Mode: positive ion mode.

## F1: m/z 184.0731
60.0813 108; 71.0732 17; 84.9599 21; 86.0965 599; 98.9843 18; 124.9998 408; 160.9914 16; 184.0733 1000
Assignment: The ion is C5H15NO4P+. Retention 3.8 min.
Peaks:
- 184.0733: precursor
- 124.9998: C2H6O4P+ (C3H9N lost)
- 86.0965: C5H12N+ (H3PO4 lost)
- 60.0813: C3H10N+

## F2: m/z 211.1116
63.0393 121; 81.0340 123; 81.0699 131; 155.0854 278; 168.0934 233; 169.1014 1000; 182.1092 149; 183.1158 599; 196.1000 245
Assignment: The ion is C15H15O+. Retention 3.8 min.
Peaks:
- 182.1092: C14H14+•
- 169.1014: C13H13+ (C2H2O lost)
- 168.0934: C13H12+•
- 155.0854: C12H11+ (C3H4O lost)
- 81.0699: C6H9+
- 81.0340: C5H5O+

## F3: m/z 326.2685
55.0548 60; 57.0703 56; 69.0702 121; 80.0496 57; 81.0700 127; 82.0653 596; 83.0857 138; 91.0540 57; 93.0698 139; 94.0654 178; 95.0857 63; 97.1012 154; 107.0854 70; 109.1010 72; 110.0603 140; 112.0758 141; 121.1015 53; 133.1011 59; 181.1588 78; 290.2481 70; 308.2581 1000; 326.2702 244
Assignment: The ion is C19H36NO3+. Retention 3.9 min.
Peaks:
- 326.2702: precursor
- 308.2581: C19H34NO2+ (H2O lost)
- 290.2481: C19H32NO+ (2 H2O lost)
- 181.1588: C12H21O+
- 133.1011: C10H13+
- 121.1015: C9H13+
- 112.0758: C6H10NO+
- 110.0603: C6H8NO+
- 109.1010: C8H13+
- 107.0854: C8H11+
- 97.1012: C7H13+
- 95.0857: C7H11+
- 94.0654: C6H8N+
- 93.0698: C7H9+
- 91.0540: C7H7+
- 83.0857: C6H11+
- 82.0653: C5H8N+
- 81.0700: C6H9+
- 80.0496: C5H6N+
- 69.0702: C5H9+
- 57.0703: C4H9+
- 55.0548: C4H7+

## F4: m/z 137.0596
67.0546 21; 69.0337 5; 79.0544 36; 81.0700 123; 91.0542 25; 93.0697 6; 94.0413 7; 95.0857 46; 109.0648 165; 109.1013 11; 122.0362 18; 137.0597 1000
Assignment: The ion is C8H9O2+. Retention 3.9 min.
Peaks:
- 137.0597: precursor
- 122.0362: C7H6O2+•
- 109.0648: C7H9O+ (CO lost)
- 91.0542: C7H7+ (CH2O2 lost)
- 81.0700: C6H9+ (C2O2 lost)
- 79.0544: C6H7+ (C2H2O2 lost)
- 67.0546: C5H7+ (C3H2O2 lost)

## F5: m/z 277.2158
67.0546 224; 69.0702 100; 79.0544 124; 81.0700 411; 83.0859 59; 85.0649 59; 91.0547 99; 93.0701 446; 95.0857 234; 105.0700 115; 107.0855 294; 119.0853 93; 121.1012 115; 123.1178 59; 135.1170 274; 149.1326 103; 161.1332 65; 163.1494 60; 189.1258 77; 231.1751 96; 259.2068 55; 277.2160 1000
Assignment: The ion is C18H29O2+. Retention 3.9 min.
Peaks:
- 277.2160: precursor
- 259.2068: C18H27O+ (H2O lost)
- 231.1751: C16H23O+ (C2H6O lost)
- 161.1332: C12H17+
- 149.1326: C11H17+
- 135.1170: C10H15+
- 123.1178: C9H15+
- 121.1012: C9H13+
- 119.0853: C9H11+
- 107.0855: C8H11+
- 105.0700: C8H9+
- 95.0857: C7H11+
- 93.0701: C7H9+
- 91.0547: C7H7+
- 85.0649: C5H9O+
- 83.0859: C6H11+
- 81.0700: C6H9+
- 79.0544: C6H7+
- 69.0702: C5H9+
- 67.0546: C5H7+

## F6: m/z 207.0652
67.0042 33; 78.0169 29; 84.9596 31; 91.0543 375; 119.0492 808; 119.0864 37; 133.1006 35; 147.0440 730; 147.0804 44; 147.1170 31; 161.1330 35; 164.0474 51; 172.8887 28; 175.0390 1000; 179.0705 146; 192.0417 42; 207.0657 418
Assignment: C11H12O5, seen as [M+H-H2O]+. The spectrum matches Sinapic acid, COc1cc(C=CC(=O)O)cc(OC)c1O (MSI level 2). Retention 4.0 min.
Peaks:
- 207.0657: precursor
- 179.0705: C10H11O3+ (CO lost)
- 175.0390: C10H7O3+ (CH4O lost)
- 147.0440: C9H7O2+ coumaroyl acylium
- 119.0492: C8H7O+ (C3H4O3 lost)
- 91.0543: C7H7+ benzyl/tropylium

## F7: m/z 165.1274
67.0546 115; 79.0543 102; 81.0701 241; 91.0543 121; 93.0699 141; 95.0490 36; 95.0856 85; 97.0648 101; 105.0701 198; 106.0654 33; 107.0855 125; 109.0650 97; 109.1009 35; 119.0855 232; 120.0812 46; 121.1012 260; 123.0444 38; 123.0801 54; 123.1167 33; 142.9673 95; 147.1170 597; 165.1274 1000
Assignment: The ion is C11H17O+. Class: Organooxygen compounds. Retention 4.0 min.
Peaks:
- 165.1274: precursor
- 147.1170: C11H15+ (H2O lost)
- 123.1167: C9H15+ (C2H2O lost)
- 123.0801: C8H11O+ (C3H6 lost)
- 121.1012: C9H13+ (C2H4O lost)
- 119.0855: C9H11+ (C2H6O lost)
- 109.1009: C8H13+ (C3H4O lost)
- 109.0650: C7H9O+ (C4H8 lost)
- 107.0855: C8H11+ (C3H6O lost)
- 105.0701: C8H9+ (C3H8O lost)
- 97.0648: C6H9O+ (C5H8 lost)
- 95.0856: C7H11+ (C4H6O lost)
- 95.0490: C6H7O+ (C5H10 lost)
- 93.0699: C7H9+ (C4H8O lost)
- 91.0543: C7H7+ (C4H10O lost)
- 81.0701: C6H9+ (C5H8O lost)
- 79.0543: C6H7+ (C5H10O lost)
- 67.0546: C5H7+ (C6H10O lost)

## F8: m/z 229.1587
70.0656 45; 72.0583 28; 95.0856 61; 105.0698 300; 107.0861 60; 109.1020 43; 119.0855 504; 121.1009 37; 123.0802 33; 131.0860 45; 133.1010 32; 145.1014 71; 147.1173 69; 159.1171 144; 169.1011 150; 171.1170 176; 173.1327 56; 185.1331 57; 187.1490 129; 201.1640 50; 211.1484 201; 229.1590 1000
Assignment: The ion is C16H21O+. Retention 4.1 min.
Peaks:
- 229.1590: precursor
- 211.1484: C16H19+ (H2O lost)
- 201.1640: C15H21+ (CO lost)
- 187.1490: C14H19+ (C2H2O lost)
- 185.1331: C14H17+ (C2H4O lost)
- 173.1327: C13H17+ (C3H4O lost)
- 171.1170: C13H15+ (C3H6O lost)
- 169.1011: C13H13+ (C3H8O lost)
- 159.1171: C12H15+ (C4H6O lost)
- 147.1173: C11H15+ (C5H6O lost)
- 145.1014: C11H13+ (C5H8O lost)
- 133.1010: C10H13+ (C6H8O lost)
- 131.0860: C10H11+ (C6H10O lost)
- 123.0802: C8H11O+
- 121.1009: C9H13+
- 119.0855: C9H11+
- 109.1020: C8H13+
- 107.0861: C8H11+
- 105.0698: C8H9+
- 95.0856: C7H11+

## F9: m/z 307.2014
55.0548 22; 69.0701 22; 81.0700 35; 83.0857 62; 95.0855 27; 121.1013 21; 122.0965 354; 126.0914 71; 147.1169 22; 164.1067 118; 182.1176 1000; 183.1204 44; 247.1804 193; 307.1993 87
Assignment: Best ion formula, uncertain: C17H27N2O3+. Retention 4.1 min.
Peaks:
- 307.1993: precursor
- 247.1804: C15H23N2O+ (C2H4O2 lost)
- 182.1176: C10H16NO2+
- 164.1067: C10H14NO+
- 126.0914: C7H12NO+
- 122.0965: C8H12N+
- 83.0857: C6H11+

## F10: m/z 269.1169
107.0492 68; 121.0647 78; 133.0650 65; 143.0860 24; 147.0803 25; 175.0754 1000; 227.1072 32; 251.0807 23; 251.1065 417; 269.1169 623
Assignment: The ion is C17H17O3+. Retention 4.1 min.
Peaks:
- 269.1169: precursor
- 251.1065: C17H15O2+ (H2O lost)
- 175.0754: C11H11O2+ (C6H6O lost)
- 133.0650: C9H9O+
- 121.0647: C8H9O+
- 107.0492: C7H7O+

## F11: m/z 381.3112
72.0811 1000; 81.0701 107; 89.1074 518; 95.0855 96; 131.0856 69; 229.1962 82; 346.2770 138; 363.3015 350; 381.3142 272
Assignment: C22H41N2O3+; most likely C22H40N2O3 as [M+H]+. No structure assigned. Retention 4.1 min.
Peaks:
- 381.3142: precursor
- 363.3015: C22H39N2O2+ (H2O lost)
- 131.0856: C10H11+
- 95.0855: C7H11+
- 89.1074: C4H13N2+
- 81.0701: C6H9+
- 72.0811: C4H10N+
Candidates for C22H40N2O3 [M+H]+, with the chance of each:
- 0.11 CCCCCC(O)C=CC1CCC(=O)C1CCCCC(=O)NCCCCN (in silico)
- 0.89 not listed

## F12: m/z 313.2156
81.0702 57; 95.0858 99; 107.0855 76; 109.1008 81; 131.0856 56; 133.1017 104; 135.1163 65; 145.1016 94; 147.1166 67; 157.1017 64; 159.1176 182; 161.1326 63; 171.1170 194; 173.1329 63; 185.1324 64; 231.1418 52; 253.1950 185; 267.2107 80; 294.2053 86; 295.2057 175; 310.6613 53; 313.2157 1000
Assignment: The ion is C21H29O2+. Retention 4.1 min.
Peaks:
- 313.2157: precursor
- 295.2057: C21H27O+ (H2O lost)
- 267.2107: C20H27+ (CH2O2 lost)
- 253.1950: C19H25+ (C2H4O2 lost)
- 185.1324: C14H17+
- 173.1329: C13H17+
- 171.1170: C13H15+
- 161.1326: C12H17+
- 159.1176: C12H15+
- 157.1017: C12H13+
- 147.1166: C11H15+
- 145.1016: C11H13+
- 135.1163: C10H15+
- 133.1017: C10H13+
- 131.0856: C10H11+
- 109.1008: C8H13+
- 107.0855: C8H11+
- 95.0858: C7H11+
- 81.0702: C6H9+
Candidates, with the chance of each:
- 0.06 CC(=O)OC1CCC2(C)C(=CCC3C4=CCC(O)C4(C)CCC32)C1 as [M+H-H2O]+
- 0.04 CC12CCC(O)CC1C(O)CC1C2CCC2(C)C3CC(=O)OC3CC12 as [M+H-2H2O]+
- 0.90 not listed

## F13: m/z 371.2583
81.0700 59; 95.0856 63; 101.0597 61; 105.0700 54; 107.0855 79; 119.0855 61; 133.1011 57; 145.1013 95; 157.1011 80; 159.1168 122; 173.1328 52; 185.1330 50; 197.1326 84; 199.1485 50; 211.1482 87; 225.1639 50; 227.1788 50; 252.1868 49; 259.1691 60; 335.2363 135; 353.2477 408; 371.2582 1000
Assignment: The ion is C24H35O3+. May be an in-source fragment. Retention 4.2 min.
Peaks:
- 371.2582: precursor
- 353.2477: C24H33O2+ (H2O lost)
- 335.2363: C24H31O+ (2 H2O lost)
- 259.1691: C17H23O2+
- 252.1868: C19H24+•
- 227.1788: C17H23+
- 225.1639: C17H21+
- 211.1482: C16H19+
- 199.1485: C15H19+
- 197.1326: C15H17+
- 185.1330: C14H17+
- 173.1328: C13H17+
- 159.1168: C12H15+
- 157.1011: C12H13+
- 145.1013: C11H13+
- 133.1011: C10H13+
- 119.0855: C9H11+
- 107.0855: C8H11+
- 105.0700: C8H9+
- 101.0597: C5H9O2+
- 95.0856: C7H11+
- 81.0700: C6H9+

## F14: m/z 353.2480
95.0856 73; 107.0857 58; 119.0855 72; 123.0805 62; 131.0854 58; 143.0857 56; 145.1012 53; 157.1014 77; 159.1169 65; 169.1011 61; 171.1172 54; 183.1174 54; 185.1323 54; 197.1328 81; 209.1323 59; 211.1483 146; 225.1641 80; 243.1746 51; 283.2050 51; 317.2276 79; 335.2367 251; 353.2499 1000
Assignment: Unknown. Retention 4.2 min.

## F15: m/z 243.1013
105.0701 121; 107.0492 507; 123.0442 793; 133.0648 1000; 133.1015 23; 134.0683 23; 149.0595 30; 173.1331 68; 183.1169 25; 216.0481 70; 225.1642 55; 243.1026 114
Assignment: Level 2: Equol | C15H14O3 | [M+H]+ | Oc1ccc(C2COc3cc(O)ccc3C2)cc1. Retention 4.2 min.
Peaks:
- 243.1026: precursor
- 149.0595: C9H9O2+ from *C1COc2cc(O)ccc2C1
- 133.0648: C9H9O+
- 123.0442: C7H7O2+
- 107.0492: C7H7O+ hydroxybenzyl
- 105.0701: C8H9+

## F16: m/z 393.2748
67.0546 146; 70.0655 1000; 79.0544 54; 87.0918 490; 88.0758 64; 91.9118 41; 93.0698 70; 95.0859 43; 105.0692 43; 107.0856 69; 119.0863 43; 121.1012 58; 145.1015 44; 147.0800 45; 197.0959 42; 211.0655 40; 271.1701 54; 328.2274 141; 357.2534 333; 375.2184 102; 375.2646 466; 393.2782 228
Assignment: C22H37N2O4+; most likely C22H36N2O4 as [M+H]+. No structure assigned. Retention 4.2 min.
Peaks:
- 393.2782: precursor
- 375.2646: C22H35N2O3+ (H2O lost)
- 357.2534: C22H33N2O2+ (2 H2O lost)
- 328.2274: C21H30NO2+ (CH7NO2 lost)
- 197.0959: C14H13O+
- 147.0800: C10H11O+
- 145.1015: C11H13+
- 121.1012: C9H13+
- 119.0863: C9H11+
- 107.0856: C8H11+
- 105.0692: C8H9+
- 95.0859: C7H11+
- 93.0698: C7H9+
- 88.0758: C4H10NO+
- 87.0918: C4H11N2+
- 79.0544: C6H7+
- 70.0655: C4H8N+
- 67.0546: C5H7+

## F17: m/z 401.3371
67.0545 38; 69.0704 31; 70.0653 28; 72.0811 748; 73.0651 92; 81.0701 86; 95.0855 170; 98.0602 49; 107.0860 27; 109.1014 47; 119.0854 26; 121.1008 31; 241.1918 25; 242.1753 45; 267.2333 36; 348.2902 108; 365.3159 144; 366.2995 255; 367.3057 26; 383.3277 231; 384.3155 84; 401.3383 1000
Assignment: C22H45N2O4+; most likely C22H44N2O4 as [M+H]+. No structure assigned. Retention 4.2 min.
Peaks:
- 401.3383: precursor
- 383.3277: C22H43N2O3+ (H2O lost)
- 366.2995: C22H40NO3+ (H2O + NH3 lost)
- 365.3159: C22H41N2O2+ (2 H2O lost)
- 348.2902: C22H38NO2+ (2 H2O + NH3 lost)
- 242.1753: C13H24NO3+
- 121.1008: C9H13+
- 109.1014: C8H13+
- 98.0602: C5H8NO+
- 95.0855: C7H11+
- 81.0701: C6H9+
- 73.0651: C4H9O+
- 72.0811: C4H10N+
- 69.0704: C5H9+
- 67.0545: C5H7+

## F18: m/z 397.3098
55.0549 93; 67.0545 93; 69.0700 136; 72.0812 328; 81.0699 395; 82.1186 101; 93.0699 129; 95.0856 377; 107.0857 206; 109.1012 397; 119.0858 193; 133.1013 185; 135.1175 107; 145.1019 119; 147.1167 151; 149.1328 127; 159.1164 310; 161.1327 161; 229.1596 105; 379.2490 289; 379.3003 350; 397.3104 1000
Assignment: The ion is C27H41O2+. Retention 4.2 min.
Peaks:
- 397.3104: precursor
- 379.3003: C27H39O+ (H2O lost)
- 229.1596: C16H21O+
- 161.1327: C12H17+
- 159.1164: C12H15+
- 149.1328: C11H17+
- 147.1167: C11H15+
- 145.1019: C11H13+
- 135.1175: C10H15+
- 133.1013: C10H13+
- 119.0858: C9H11+
- 109.1012: C8H13+
- 107.0857: C8H11+
- 95.0856: C7H11+
- 93.0699: C7H9+
- 81.0699: C6H9+
- 69.0700: C5H9+
- 67.0545: C5H7+
- 55.0549: C4H7+
Candidates, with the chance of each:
- 0.07 Calcitetrol, C=C1C(=CC=C2CCCC3(C)C2CCC3C(C)CCC(O)C(C)(C)O)CC(O)CC1O as [M+H-2H2O]+
- 0.03 delta7-Dafachronic acid, CC(CCCC(C)C1CCC2C3=CCC4CC(=O)CCC4(C)C3CCC21C)C(=O)O as [M+H-H2O]+
- 0.90 not listed

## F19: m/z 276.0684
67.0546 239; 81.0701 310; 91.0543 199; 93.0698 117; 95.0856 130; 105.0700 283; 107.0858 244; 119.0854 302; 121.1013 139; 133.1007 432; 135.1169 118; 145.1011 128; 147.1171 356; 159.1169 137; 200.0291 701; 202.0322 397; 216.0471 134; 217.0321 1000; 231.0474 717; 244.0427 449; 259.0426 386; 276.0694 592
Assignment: The ion is C14H14NO3S+. Retention 4.2 min.
Peaks:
- 276.0694: precursor
- 259.0426: C14H11O3S+ (NH3 lost)
- 244.0427: C13H10NO2S+ (CH4O lost)
- 231.0474: C13H11O2S+ (CH3NO lost)
- 217.0321: C12H9O2S+ (C2H5NO lost)
- 216.0471: C12H10NOS+ (C2H4O2 lost)
- 202.0322: C11H8NOS+ (C3H6O2 lost)
- 200.0291: C12H8OS+•
- 145.1011: C11H13+
- 119.0854: C9H11+
- 107.0858: C8H11+
- 105.0700: C8H9+
- 93.0698: C7H9+
- 91.0543: C7H7+
- 81.0701: C6H9+
- 67.0546: C5H7+

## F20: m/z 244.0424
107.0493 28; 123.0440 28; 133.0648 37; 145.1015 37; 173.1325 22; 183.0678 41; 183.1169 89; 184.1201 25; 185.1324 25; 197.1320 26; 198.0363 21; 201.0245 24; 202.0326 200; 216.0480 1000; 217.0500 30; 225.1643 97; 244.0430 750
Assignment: The ion is C13H10NO2S+. Retention 4.2 min.
Peaks:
- 244.0430: precursor
- 216.0480: C12H10NOS+ (CO lost)
- 202.0326: C11H8NOS+ (C2H2O lost)

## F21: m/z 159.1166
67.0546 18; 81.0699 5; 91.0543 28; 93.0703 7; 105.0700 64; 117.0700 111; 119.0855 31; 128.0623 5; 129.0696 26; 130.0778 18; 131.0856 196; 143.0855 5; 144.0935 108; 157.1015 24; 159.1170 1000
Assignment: The ion is C12H15+. Retention 4.2 min.
Peaks:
- 159.1170: precursor
- 144.0935: C11H12+•
- 131.0856: C10H11+ (C2H4 lost)
- 129.0696: C10H9+ (C2H6 lost)
- 119.0855: C9H11+ (C3H4 lost)
- 117.0700: C9H9+ (C3H6 lost)
- 105.0700: C8H9+ (C4H6 lost)
- 91.0543: C7H7+ (C5H8 lost)
- 67.0546: C5H7+ (C7H8 lost)

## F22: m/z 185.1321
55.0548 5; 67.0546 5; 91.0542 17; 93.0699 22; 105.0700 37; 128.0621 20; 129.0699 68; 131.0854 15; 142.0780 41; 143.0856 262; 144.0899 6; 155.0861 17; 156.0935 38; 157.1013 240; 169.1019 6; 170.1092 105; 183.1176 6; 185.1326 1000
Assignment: The ion is C14H17+. Retention 4.2 min.
Peaks:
- 185.1326: precursor
- 170.1092: C13H14+•
- 157.1013: C12H13+ (C2H4 lost)
- 156.0935: C12H12+•
- 155.0861: C12H11+ (C2H6 lost)
- 143.0856: C11H11+ (C3H6 lost)
- 142.0780: C11H10+•
- 131.0854: C10H11+ (C4H6 lost)
- 129.0699: C10H9+ (C4H8 lost)
- 105.0700: C8H9+ (C6H8 lost)
- 93.0699: C7H9+ (C7H8 lost)
- 91.0542: C7H7+ (C7H10 lost)

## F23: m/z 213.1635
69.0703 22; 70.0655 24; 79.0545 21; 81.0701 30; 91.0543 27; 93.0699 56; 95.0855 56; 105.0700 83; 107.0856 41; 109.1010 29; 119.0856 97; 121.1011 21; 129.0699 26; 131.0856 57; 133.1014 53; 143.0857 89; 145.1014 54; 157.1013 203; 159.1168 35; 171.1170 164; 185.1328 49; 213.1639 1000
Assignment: Level 4: C16H21+. Retention 4.2 min.
Peaks:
- 213.1639: precursor
- 185.1328: C14H17+ (C2H4 lost)
- 171.1170: C13H15+ (C3H6 lost)
- 159.1168: C12H15+ (C4H6 lost)
- 157.1013: C12H13+ (C4H8 lost)
- 145.1014: C11H13+ (C5H8 lost)
- 143.0857: C11H11+ (C5H10 lost)
- 133.1014: C10H13+ (C6H8 lost)
- 131.0856: C10H11+ (C6H10 lost)
- 129.0699: C10H9+ (C6H12 lost)
- 121.1011: C9H13+ (C7H8 lost)
- 119.0856: C9H11+ (C7H10 lost)
- 109.1010: C8H13+
- 107.0856: C8H11+
- 105.0700: C8H9+
- 95.0855: C7H11+
- 93.0699: C7H9+
- 91.0543: C7H7+
- 81.0701: C6H9+
- 79.0545: C6H7+
- 69.0703: C5H9+

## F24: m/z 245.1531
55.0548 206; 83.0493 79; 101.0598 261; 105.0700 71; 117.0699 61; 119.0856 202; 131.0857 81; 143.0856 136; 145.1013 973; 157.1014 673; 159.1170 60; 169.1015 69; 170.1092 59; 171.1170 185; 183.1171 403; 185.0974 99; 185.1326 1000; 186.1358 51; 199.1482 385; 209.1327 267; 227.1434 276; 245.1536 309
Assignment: The ion is C16H21O2+. Retention 4.2 min.
Peaks:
- 245.1536: precursor
- 227.1434: C16H19O+ (H2O lost)
- 209.1327: C16H17+ (2 H2O lost)
- 199.1482: C15H19+ (CH2O2 lost)
- 185.1326: C14H17+ (C2H4O2 lost)
- 183.1171: C14H15+ (C2H6O2 lost)
- 171.1170: C13H15+ (C3H6O2 lost)
- 169.1015: C13H13+ (C3H8O2 lost)
- 159.1170: C12H15+ (C4H6O2 lost)
- 157.1014: C12H13+ (C4H8O2 lost)
- 145.1013: C11H13+
- 143.0856: C11H11+
- 131.0857: C10H11+
- 119.0856: C9H11+
- 117.0699: C9H9+
- 105.0700: C8H9+
- 101.0598: C5H9O2+
- 83.0493: C5H7O+
- 55.0548: C4H7+

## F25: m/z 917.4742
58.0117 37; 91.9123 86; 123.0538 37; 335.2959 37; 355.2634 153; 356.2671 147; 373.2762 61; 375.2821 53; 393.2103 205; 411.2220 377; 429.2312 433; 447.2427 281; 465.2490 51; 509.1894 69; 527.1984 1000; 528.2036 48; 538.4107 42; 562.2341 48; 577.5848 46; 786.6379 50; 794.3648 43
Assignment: Not annotated. Retention 4.3 min.

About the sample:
Sample origin: Mus musculus
Mass spectrometer: Q Exactive
This injection: material: feces; setting: normal light:dark cycle; social defeat: SHC; strain: C57BL/6N; time: day -1; treatment: heat-killed Mycobacterium vaccae immunization (vs vehicle); method: C18 reverse phase, positive mode, Q Exactive; latitude and longitude as deposited: 40.10 N, 107.25 W
Data set: ONR Primary - Stool
Tags: GNPS, stool, sleep, metabolomics
